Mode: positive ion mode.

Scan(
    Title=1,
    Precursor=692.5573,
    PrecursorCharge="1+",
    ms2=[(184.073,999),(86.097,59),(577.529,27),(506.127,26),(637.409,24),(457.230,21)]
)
Level 3: PC O-30:0 | C38H78NO7P | [M+H]+. Sum composition; the individual chains are not resolved. RT 2.8 min. Energy setting: 30.
Peak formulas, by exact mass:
86.097 = C5H12N+
184.073 = C5H15NO4P+

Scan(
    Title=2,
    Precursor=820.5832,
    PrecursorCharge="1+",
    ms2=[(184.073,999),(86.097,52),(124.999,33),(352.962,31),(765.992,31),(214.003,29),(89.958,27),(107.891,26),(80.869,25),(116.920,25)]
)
Composition C47H83NO8P+; not identified further. Class: Glycerophospholipids. RT 2.8 min. Energy setting: 30.
Peak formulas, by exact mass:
86.097 = C5H12N+
184.073 = C9H12O4+•

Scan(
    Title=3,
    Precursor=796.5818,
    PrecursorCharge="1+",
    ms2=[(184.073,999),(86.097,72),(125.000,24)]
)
Composition C45H83NO8P+; not identified further. Class: Glycerophospholipids. RT 2.8 min. Energy setting: 30.
Peak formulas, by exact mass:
86.097 = C5H12N+
184.073 = C9H12O4+•

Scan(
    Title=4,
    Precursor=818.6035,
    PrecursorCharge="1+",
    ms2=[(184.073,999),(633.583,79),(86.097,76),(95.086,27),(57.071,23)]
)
Level 3: PC O-40:7 | C48H84NO7P | [M+H]+. RT 2.8 min. Energy setting: 30.
Peak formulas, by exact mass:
86.097 = C5H12N+
184.073 = C9H12O4+•
633.583 = C41H77O4+ (C7H8NO3P lost)

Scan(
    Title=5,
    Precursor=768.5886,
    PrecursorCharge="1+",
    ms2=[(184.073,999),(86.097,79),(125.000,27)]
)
Lipid: PC O-36:4 (C44H82NO7P, [M+H]+). RT 2.8 min. Energy setting: 30.
Peak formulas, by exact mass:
86.097 = C5H12N+
184.073 = C9H12O4+•

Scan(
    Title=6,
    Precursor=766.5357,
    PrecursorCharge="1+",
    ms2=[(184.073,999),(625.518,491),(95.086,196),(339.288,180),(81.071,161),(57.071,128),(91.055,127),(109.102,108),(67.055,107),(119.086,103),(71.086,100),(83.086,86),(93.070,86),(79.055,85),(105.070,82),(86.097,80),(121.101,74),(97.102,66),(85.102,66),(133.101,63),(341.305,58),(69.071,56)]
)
Composition C43H77NO8P+; not identified further. Class: Glycerophospholipids. RT 2.9 min. Energy setting: 30.
Peak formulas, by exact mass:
57.071 = C4H9+
67.055 = C5H7+
69.071 = C5H9+
71.086 = C5H11+
79.055 = C6H7+
81.071 = C6H9+
83.086 = C6H11+
85.102 = C6H13+
86.097 = C5H12N+
91.055 = C7H7+
93.070 = C7H9+
95.086 = C7H11+
97.102 = C7H13+
105.070 = C8H9+
109.102 = C8H13+
119.086 = C9H11+
121.101 = C9H13+
133.101 = C10H13+
184.073 = C5H15NO4P+
341.305 = C21H41O3+

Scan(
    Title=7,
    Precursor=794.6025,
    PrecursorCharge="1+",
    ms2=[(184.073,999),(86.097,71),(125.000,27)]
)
Lipid: PC O-38:5 (C46H84NO7P, [M+H]+). RT 2.9 min. Energy setting: 30.
Peak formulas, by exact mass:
86.097 = C5H12N+
184.073 = C9H12O4+•

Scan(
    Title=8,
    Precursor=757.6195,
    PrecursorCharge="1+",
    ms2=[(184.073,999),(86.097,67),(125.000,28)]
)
[M+H]+ of SM 38:2;O2, C43H85N2O6P (rule-based lipid annotation). Only the total of carbons and double bonds is known. RT 2.9 min. Energy setting: 30.
Peak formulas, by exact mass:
86.097 = C5H12N+

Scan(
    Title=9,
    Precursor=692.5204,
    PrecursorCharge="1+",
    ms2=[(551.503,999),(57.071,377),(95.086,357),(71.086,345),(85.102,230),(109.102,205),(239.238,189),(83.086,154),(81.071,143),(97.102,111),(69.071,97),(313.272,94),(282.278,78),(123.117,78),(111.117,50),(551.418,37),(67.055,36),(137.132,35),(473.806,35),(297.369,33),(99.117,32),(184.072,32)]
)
[M+H]+ of PE 32:0, C37H74NO8P (rule-based lipid annotation). Sum composition; the individual chains are not resolved. RT 2.9 min. Energy setting: 30.
Peak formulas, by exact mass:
57.071 = C4H9+
69.071 = C5H9+
71.086 = C5H11+
81.071 = C6H9+
83.086 = C6H11+
85.102 = C6H13+
95.086 = C7H11+
97.102 = C7H13+
109.102 = C8H13+
111.117 = C8H15+
123.117 = C9H15+
239.238 = C16H31O+

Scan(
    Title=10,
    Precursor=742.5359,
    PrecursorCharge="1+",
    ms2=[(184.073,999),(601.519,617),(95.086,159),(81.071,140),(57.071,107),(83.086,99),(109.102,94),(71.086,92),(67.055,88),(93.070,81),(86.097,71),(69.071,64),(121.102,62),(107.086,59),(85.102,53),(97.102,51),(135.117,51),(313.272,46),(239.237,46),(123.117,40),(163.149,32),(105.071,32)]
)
Composition C39H78NNaO8P+; not identified further. Class: Glycerophospholipids. This ion alone may not settle the call. RT 2.9 min. Energy setting: 30.
Peak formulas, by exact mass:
57.071 = C4H9+
67.055 = C5H7+
69.071 = C5H9+
71.086 = C5H11+
81.071 = C6H9+
83.086 = C6H11+
85.102 = C6H13+
86.097 = C5H12N+
93.070 = C7H9+
95.086 = C7H11+
97.102 = C7H13+
107.086 = C8H11+
109.102 = C8H13+
121.102 = C9H13+
123.117 = C9H15+
135.117 = C10H15+
184.073 = C9H12O4+•
239.237 = C16H31O+
601.519 = C37H70NaO4+ (C2H8NO4P lost)

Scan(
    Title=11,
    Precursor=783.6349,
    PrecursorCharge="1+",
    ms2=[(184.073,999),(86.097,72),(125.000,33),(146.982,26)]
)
Ion C45H88N2O6P+, likely [M+H]+ of C45H87N2O6P; structure open. Class: Sphingolipids. RT 2.9 min. Energy setting: 30.
Peak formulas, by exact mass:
86.097 = C5H12N+
184.073 = C5H15NO4P+

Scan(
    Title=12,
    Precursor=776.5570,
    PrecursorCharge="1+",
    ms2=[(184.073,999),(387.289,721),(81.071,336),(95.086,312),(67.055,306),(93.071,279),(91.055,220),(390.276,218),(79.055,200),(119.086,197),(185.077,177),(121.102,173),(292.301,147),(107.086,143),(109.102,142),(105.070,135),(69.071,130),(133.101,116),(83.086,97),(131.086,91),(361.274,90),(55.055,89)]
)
Composition C45H79NO7P+; not identified further. Class: Glycerophospholipids. RT 2.9 min. Energy setting: 30.
Peak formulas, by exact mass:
55.055 = C4H7+
67.055 = C5H7+
69.071 = C5H9+
79.055 = C6H7+
81.071 = C6H9+
83.086 = C6H11+
91.055 = C7H7+
93.071 = C7H9+
95.086 = C7H11+
105.070 = C8H9+
107.086 = C8H11+
109.102 = C8H13+
119.086 = C9H11+
121.102 = C9H13+
131.086 = C10H11+
133.101 = C10H13+
184.073 = C5H15NO4P+
292.301 = C20H38N+

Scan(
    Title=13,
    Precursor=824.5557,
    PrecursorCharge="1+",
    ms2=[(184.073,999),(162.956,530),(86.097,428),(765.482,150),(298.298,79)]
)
[M+K]+ of PC 36:2, C44H84NO8P. This ion alone may not settle the call. RT 2.9 min. Energy setting: 30.
Peak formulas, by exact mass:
86.097 = C5H12N+
162.956 = C2H5KO4P+

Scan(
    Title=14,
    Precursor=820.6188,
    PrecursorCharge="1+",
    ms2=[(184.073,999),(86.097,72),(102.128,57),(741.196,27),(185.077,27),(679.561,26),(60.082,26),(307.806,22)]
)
Lipid: PC O-40:6 (C48H86NO7P, [M+H]+). Only the total of carbons and double bonds is known. RT 2.9 min. Energy setting: 30.
Peak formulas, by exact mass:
86.097 = C5H12N+
102.128 = C6H16N+
184.073 = C5H15NO4P+

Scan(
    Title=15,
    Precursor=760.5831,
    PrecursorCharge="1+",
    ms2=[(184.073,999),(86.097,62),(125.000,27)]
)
Ion C42H83NO8P+, likely [M+H]+ of C42H82NO8P; structure open. Class: Glycerophospholipids. RT 2.9 min. Energy setting: 30.
Peak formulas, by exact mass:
86.097 = C5H12N+
184.073 = C5H15NO4P+

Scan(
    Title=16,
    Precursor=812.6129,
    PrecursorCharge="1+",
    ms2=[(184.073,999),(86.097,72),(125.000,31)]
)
PC 38:3, C46H86NO8P, [M+H]+; phosphatidylcholine by its class-specific fragments. Sum composition; the individual chains are not resolved. RT 2.9 min. Energy setting: 30.
Peak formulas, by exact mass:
86.097 = C5H12N+
184.073 = C9H12O4+•

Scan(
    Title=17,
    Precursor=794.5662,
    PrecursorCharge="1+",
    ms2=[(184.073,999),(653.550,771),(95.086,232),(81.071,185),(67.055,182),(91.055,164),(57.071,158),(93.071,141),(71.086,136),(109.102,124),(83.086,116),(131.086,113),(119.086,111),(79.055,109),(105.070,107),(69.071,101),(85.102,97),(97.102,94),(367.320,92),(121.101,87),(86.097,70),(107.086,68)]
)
Composition C45H81NO8P+; not identified further. Class: Glycerophospholipids. RT 2.9 min. Energy setting: 30.
Peak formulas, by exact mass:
57.071 = C4H9+
67.055 = C5H7+
69.071 = C5H9+
71.086 = C5H11+
79.055 = C6H7+
81.071 = C6H9+
83.086 = C6H11+
85.102 = C6H13+
86.097 = C5H12N+
91.055 = C7H7+
93.071 = C7H9+
95.086 = C7H11+
97.102 = C7H13+
105.070 = C8H9+
107.086 = C8H11+
109.102 = C8H13+
119.086 = C9H11+
121.101 = C9H13+
131.086 = C10H11+
184.073 = C5H15NO4P+

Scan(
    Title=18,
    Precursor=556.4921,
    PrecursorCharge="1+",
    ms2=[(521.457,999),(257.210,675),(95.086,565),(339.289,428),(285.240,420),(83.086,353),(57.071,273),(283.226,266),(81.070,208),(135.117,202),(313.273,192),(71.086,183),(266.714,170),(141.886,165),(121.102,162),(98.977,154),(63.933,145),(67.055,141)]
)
Fragments are those of a diacylglycerol. Mass fits DG 30:1, C33H62O5, as [M+NH4]+. Only the total of carbons and double bonds is known. RT 2.9 min. Energy setting: 30.
Peak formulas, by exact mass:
57.071 = C4H9+
67.055 = C5H7+
71.086 = C5H11+
81.070 = C6H9+
83.086 = C6H11+
95.086 = C7H11+
121.102 = C9H13+
135.117 = C10H15+
521.457 = C33H61O4+ (H2O + NH3 lost)

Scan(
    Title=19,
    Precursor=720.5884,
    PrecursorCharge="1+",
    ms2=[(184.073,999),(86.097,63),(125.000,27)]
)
[M+H]+ of PC O-32:0, C40H82NO7P (rule-based lipid annotation). RT 2.9 min. Energy setting: 30.
Peak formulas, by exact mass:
86.097 = C5H12N+
184.073 = C9H12O4+•

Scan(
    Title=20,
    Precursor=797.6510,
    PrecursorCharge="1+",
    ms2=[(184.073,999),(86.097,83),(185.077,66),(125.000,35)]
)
Composition C46H90N2O6P+; not identified further. Class: Sphingolipids. RT 2.9 min. Energy setting: 30.
Peak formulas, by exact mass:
86.097 = C5H12N+
184.073 = C5H15NO4P+

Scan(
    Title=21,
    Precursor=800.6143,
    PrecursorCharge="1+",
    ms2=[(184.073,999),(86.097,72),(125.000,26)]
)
Composition C45H87NO8P+; not identified further. Class: Glycerophospholipids. RT 3.0 min. Energy setting: 30.
Peak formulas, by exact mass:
86.097 = C5H12N+
184.073 = C5H15NO4P+

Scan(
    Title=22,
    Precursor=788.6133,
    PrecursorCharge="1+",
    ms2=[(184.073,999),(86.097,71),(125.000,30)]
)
Composition C44H87NO8P+; not identified further. Class: Glycerophospholipids. RT 3.0 min. Energy setting: 30.
Peak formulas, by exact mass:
86.097 = C5H12N+
184.073 = C9H12O4+•

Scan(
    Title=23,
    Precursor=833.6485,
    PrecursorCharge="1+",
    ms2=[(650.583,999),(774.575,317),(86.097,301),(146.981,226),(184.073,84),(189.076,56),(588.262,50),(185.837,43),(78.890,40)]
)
Ion C47H91N2NaO6P+, likely [M+Na]+ of C47H91N2O6P; structure open. Class: Sphingolipids. RT 3.0 min. Energy setting: 30.
Peak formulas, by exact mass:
86.097 = C5H12N+

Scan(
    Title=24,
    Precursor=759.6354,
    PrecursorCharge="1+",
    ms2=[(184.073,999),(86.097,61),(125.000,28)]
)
[M+H]+ of SM 38:1;O2, C43H87N2O6P (rule-based lipid annotation). RT 3.0 min. Energy setting: 30.
Peak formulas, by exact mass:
86.097 = C5H12N+
184.073 = C5H15NO4P+

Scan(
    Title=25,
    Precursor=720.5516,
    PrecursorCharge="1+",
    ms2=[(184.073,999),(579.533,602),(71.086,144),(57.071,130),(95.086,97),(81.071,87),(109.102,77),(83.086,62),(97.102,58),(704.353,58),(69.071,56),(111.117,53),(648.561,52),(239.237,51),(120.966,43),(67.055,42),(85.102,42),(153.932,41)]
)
Composition C39H79NO8P+; not identified further. Class: Glycerophospholipids. RT 3.0 min. Energy setting: 30.
Peak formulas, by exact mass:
57.071 = C4H9+
67.055 = C5H7+
69.071 = C5H9+
71.086 = C5H11+
81.071 = C6H9+
83.086 = C6H11+
85.102 = C6H13+
95.086 = C7H11+
97.102 = C7H13+
109.102 = C8H13+
111.117 = C8H15+
184.073 = C5H15NO4P+
239.237 = C16H31O+

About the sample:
Source: Homo sapiens
MS platform: Thermo Q Exactive Orbitrap
Extract: methanol
Method: reversed-phase C18, positive mode
Material: whole blood
Clinical group: maple syrup urine disease
Run details: sample source: Whole blood; disease state: MSUD
Data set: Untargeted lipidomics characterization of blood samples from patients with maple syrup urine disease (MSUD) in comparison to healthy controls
